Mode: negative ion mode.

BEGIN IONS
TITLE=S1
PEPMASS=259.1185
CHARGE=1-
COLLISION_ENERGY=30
259.120 100 precursor
87.009 89 C3H3O3-
59.014 48 C2H3O2-
143.071 33 C7H11O3-
115.093 17
END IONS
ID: The ion is C12H19O6-. (p = 0.99). Retention 18.7 min.

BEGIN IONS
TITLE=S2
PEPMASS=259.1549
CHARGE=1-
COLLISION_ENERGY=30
87.009 100 C3H3O3-
59.014 61 C2H3O2-
259.153 41 precursor
83.067 19
171.178 18
END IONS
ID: The ion is C13H23O5-. (p = 0.98). Retention 18.6 min.

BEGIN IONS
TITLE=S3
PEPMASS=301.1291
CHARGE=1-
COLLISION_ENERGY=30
59.014 100 C2H3O2-
57.035 38 C3H5O-
87.009 33 C3H3O3-
77.904 32
83.928 30
END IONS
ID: The ion is C14H21O7-. (p = 0.96). Retention 18.8 min.

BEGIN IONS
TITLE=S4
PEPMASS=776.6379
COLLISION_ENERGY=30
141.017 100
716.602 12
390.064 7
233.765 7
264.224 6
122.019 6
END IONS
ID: Unknown. Retention 18.8 min.

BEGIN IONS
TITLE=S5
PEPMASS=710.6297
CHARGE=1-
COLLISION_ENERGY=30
650.610 100 C41H80NO4- (loss of C2H4O2)
664.624 36 C42H82NO4- (loss of CH2O2)
408.387 17
651.616 13
253.218 9 C16H29O2-
254.248 8 C16H32NO-
337.350 6
665.627 6
634.940 5
205.777 5
END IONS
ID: The ion is C43H84NO6-. Class: Sphingolipids. (p = 1.00). Retention 18.6 min.

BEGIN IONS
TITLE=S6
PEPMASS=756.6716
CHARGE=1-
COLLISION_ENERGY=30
121.029 100 C7H5O2-
696.650 20 C43H86NO5- (loss of C2H4O2)
91.004 4
END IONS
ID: The ion is C45H90NO7-. Class: Sphingolipids. (p = 0.98). Retention 18.7 min.

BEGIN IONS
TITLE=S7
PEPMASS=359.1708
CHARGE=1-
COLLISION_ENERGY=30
59.014 100 C2H3O2-
57.035 20 C3H5O-
87.009 16 C3H3O3-
132.059 16
153.019 14 C7H5O4-
END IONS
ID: The ion is C17H27O8-. (p = 0.92). Retention 18.7 min.

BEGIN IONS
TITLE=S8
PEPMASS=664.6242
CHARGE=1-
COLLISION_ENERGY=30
664.625 100 precursor
422.400 14 C27H52NO2-
351.363 12 C24H47O-
616.604 10 C41H78NO2- (loss of CH4O2)
254.249 8 C16H32NO-
397.369 7 C25H49O3-
438.395 6 C27H52NO3-
646.615 5 C42H80NO3- (loss of H2O)
379.358 5 C25H47O2-
396.384 4 C25H50NO2-
END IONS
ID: The ion is C42H82NO4-. (p = 1.00). Retention 18.7 min.

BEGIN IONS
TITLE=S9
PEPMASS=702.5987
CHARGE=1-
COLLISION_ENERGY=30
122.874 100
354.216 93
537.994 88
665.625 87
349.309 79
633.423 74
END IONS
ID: Not annotated. Retention 18.6 min.

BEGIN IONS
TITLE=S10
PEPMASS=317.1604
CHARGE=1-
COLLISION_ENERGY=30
59.014 100 C2H3O2-
99.045 60 C5H7O2-
317.161 39 precursor
87.009 35 C3H3O3-
57.035 24 C3H5O-
234.977 18
315.105 17
116.914 16
95.050 16 C6H7O-
113.061 16 C6H9O2-
END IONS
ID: Ion formula probably C15H25O7-. (p = 0.84). Retention 18.7 min.

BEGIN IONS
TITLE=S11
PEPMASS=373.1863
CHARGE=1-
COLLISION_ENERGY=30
59.014 100 C2H3O2-
61.988 35
87.008 29 C3H3O3-
113.061 26 C6H9O2-
289.174 19
END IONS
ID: The ion is C18H29O8-. (p = 0.90). Retention 18.6 min.

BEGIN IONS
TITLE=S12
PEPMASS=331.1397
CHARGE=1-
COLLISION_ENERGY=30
59.014 100 C2H3O2-
87.009 11 C3H3O3-
208.081 9
100.135 9
END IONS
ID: The ion is C15H23O8-. (p = 0.93). Retention 18.6 min.

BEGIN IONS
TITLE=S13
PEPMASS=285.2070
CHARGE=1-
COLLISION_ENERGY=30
59.014 100 C2H3O2-
285.208 87 precursor
121.030 72 C7H5O2-
87.009 27 C3H3O3-
END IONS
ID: The ion is C16H29O4-. (p = 1.00). Retention 18.7 min.

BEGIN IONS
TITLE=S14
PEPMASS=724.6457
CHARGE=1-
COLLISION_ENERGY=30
664.625 100 C42H82NO4- (loss of C2H4O2)
665.628 14
422.400 7 C27H52NO2-
616.604 5 C41H78NO2-
254.249 4
351.363 4
END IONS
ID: The ion is C44H86NO6-. Class: Sphingolipids. (p = 1.00). Retention 18.6 min.

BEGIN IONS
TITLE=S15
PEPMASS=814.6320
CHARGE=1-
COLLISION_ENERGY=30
295.264 100 C19H35O2-
148.952 84 C2NO5P-•
339.327 30 C22H43O2-
814.630 14 precursor
281.249 13 C18H33O2-
296.269 6
267.234 6 C17H31O2-
353.344 4
168.883 3
340.329 3
END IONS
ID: Likely formula C46H90NO8P ([M-H]-, ion C46H89NO8P-). Class: Glycerophospholipids. (p = 0.96). Retention 18.7 min.

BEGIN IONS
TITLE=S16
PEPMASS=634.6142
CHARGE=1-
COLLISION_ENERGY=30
634.614 100 precursor
392.389 85 C26H50NO-
223.207 27 C15H27O-
604.603 24 C40H78NO2- (loss of CH2O)
349.348 23 C24H45O-
366.374 21 C24H48NO-
249.222 20 C17H29O-
408.384 15 C26H50NO2-
367.358 14 C24H47O2-
602.588 13 C40H76NO2- (loss of CH4O)
END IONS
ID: The ion is C41H80NO3-. (p = 0.99). Retention 18.6 min.

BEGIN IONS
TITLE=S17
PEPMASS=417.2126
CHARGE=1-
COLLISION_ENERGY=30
59.014 100 C2H3O2-
237.205 11
143.072 11 C7H11O3-
113.061 10 C6H9O2-
END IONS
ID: The ion is C20H33O9-. (p = 0.95). Retention 18.7 min.

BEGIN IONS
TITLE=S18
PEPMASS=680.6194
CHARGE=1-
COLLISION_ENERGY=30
634.614 100 C41H80NO3- (loss of CH2O2)
392.391 38 C26H50NO-
438.393 29
635.613 29
249.222 12 C17H29O-
235.139 10
END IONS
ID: The ion is C42H82NO5-. (p = 0.97). Retention 18.8 min.

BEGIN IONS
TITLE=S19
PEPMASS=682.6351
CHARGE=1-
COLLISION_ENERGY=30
622.614 100 C40H80NO3- (loss of C2H4O2)
378.374 20 C25H48NO-
623.618 16
590.588 9 C39H76NO2- (loss of C3H8O3)
574.593 7 C39H76NO-
335.332 5 C23H43O-
394.369 4
353.342 4
225.222 3
END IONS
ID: The ion is C42H84NO5-. (p = 1.00). Retention 18.7 min.

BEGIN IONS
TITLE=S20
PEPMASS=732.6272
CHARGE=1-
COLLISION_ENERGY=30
696.651 100 C43H86NO5- (loss of HCl)
697.652 17
411.386 14
388.417 13
105.909 12
END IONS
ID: Likely formula C43H87NO5 ([M+Cl]-, ion C43H87ClNO5-). (p = 0.92). Retention 18.7 min.

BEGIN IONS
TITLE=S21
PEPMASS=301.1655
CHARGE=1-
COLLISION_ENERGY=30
59.014 100 C2H3O2-
87.045 24 C4H7O2-
244.210 22
115.966 20
END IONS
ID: The ion is C15H25O6-. (p = 0.93). Retention 18.6 min.

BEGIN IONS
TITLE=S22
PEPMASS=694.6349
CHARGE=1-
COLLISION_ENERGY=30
634.615 100 C41H80NO3- (loss of C2H4O2)
392.390 30 C26H50NO-
635.618 13
604.604 10 C40H78NO2- (loss of C3H6O3)
223.207 9 C15H27O-
249.222 8 C17H29O-
366.374 7 C24H48NO-
349.347 6
602.589 6
367.358 5 C24H47O2-
END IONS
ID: Level 3: C41H81NO3 | [M+CH3COO]- | Cer 41:1;O2 or isomer. Compound class: ceramide. Retention 18.6 min.

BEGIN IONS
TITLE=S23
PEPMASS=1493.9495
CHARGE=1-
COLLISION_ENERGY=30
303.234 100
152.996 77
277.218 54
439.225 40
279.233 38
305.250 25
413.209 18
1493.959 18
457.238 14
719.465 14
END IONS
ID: Unassigned. Retention 18.7 min.

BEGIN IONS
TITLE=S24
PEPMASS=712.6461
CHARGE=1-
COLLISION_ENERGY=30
652.626 100 C41H82NO4- (loss of C2H4O2)
653.632 15
666.633 12
286.274 5 C17H36NO2-
620.594 5
254.251 4
337.348 4
634.619 3
408.384 3
END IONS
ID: Likely formula C41H83NO4 ([M+CH3COO]-, ion C43H86NO6-). Class: Sphingolipids. (p = 0.96). Retention 18.8 min.

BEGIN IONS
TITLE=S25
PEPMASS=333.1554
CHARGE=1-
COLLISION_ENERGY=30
59.014 100 C2H3O2-
113.061 65 C6H9O2-
87.009 54 C3H3O3-
95.050 37 C6H7O-
71.933 35
333.157 34 precursor
61.988 34
57.035 29 C3H5O-
END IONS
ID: The ion is C15H25O8-. (p = 0.98). Retention 18.6 min.

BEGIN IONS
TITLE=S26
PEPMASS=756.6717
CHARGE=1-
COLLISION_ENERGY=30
696.651 100 C43H86NO5- (loss of C2H4O2)
411.384 15 C26H51O3-
697.655 14
454.427 9 C28H56NO3-
283.264 9
466.428 7 C29H56NO3-
284.268 7
121.029 6
410.400 3
END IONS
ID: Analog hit: Cer 44:1;O4 | [M+CH3COO]- | delta -12.0000 | -C. Likely C43H87NO5, observed as [M+CH3COO]-. Retention 18.6 min.

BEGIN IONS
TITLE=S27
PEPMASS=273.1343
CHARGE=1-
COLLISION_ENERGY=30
59.014 100 C2H3O2-
273.135 75 precursor
213.077 69 C10H13O5- (loss of C3H8O)
87.009 68 C3H3O3-
END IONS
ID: The ion is C13H21O6-. (p = 0.99). Retention 18.6 min.

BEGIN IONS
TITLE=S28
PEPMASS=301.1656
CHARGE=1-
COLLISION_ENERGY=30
59.014 100 C2H3O2-
87.009 53 C3H3O3-
200.252 31
END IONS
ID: The ion is C15H25O6-. (p = 0.92). Retention 18.7 min.

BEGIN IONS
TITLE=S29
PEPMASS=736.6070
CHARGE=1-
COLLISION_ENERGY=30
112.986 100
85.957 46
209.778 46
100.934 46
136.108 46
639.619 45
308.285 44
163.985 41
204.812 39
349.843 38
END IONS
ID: Not annotated. Retention 18.7 min.

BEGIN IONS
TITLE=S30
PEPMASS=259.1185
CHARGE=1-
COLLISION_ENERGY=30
259.119 100 precursor
87.009 77 C3H3O3-
59.014 54 C2H3O2-
143.071 38 C7H11O3-
END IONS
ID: The ion is C12H19O6-. (p = 0.99). Retention 18.8 min.

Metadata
Species: Caenorhabditis elegans
Mass spectrometer: Thermo Orbitrap ID-X Tribrid
Study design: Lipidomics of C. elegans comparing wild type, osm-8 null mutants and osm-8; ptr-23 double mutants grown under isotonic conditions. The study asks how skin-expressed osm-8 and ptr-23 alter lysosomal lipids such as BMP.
Time: day 1 adult
Material: whole worms (day 1 adults)
Medium: NGM plates with OP50, 51 mM NaCl
Method: negative mode lipidomics, C18
Genotype: wild type
Project: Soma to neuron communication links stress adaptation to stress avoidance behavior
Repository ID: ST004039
